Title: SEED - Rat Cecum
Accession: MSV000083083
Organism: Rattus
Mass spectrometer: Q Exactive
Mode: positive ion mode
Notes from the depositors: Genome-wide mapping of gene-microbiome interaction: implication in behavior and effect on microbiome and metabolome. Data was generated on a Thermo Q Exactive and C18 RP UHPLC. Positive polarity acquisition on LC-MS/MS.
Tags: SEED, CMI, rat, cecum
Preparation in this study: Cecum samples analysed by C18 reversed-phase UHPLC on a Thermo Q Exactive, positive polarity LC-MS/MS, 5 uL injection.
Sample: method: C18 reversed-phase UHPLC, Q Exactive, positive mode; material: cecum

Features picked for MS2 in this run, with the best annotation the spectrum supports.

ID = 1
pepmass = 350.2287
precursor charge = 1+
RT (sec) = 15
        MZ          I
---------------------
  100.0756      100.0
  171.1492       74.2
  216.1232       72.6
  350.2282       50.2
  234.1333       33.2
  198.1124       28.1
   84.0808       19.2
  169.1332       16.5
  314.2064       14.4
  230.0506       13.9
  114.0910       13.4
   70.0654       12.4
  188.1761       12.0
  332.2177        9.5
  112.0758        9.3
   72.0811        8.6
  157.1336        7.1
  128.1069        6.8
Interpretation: Assigned ions: 216.1232 C10H18NO4+, 171.1492 C9H19N2O+, 100.0756 C5H10NO+. Likely formula C15H31N3O6 ([M+H]+, ion C15H32N3O6+).

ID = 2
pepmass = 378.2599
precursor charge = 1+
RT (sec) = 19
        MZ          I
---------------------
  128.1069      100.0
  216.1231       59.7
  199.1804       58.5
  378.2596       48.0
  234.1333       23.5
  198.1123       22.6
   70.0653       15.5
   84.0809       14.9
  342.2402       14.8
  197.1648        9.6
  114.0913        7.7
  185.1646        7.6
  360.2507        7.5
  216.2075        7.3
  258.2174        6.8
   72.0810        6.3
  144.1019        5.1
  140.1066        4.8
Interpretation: Main product ions: 234.1333 C10H20NO5+, 216.1231 C10H18NO4+, 199.1804 C11H23N2O+, 198.1123 C10H16NO3+, 128.1069 C7H14NO+, 70.0653 C4H8N+. Likely formula C17H35N3O6 ([M+H]+, ion C17H36N3O6+).

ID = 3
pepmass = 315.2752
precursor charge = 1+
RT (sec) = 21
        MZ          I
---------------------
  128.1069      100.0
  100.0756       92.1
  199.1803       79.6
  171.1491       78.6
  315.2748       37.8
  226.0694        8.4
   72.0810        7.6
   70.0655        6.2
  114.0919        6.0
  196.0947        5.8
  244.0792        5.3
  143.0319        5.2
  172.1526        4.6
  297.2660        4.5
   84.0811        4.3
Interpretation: Fragment formulas: 199.1803 C11H23N2O+, 128.1069 C7H14NO+, 100.0756 C5H10NO+. Likely formula C16H34N4O2 ([M+H]+, ion C16H35N4O2+).
Ranked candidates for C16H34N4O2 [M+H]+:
  17% CCCC(=O)NCCCNCCCCNCCCNC(C)=O (in silico)
  83% none of these
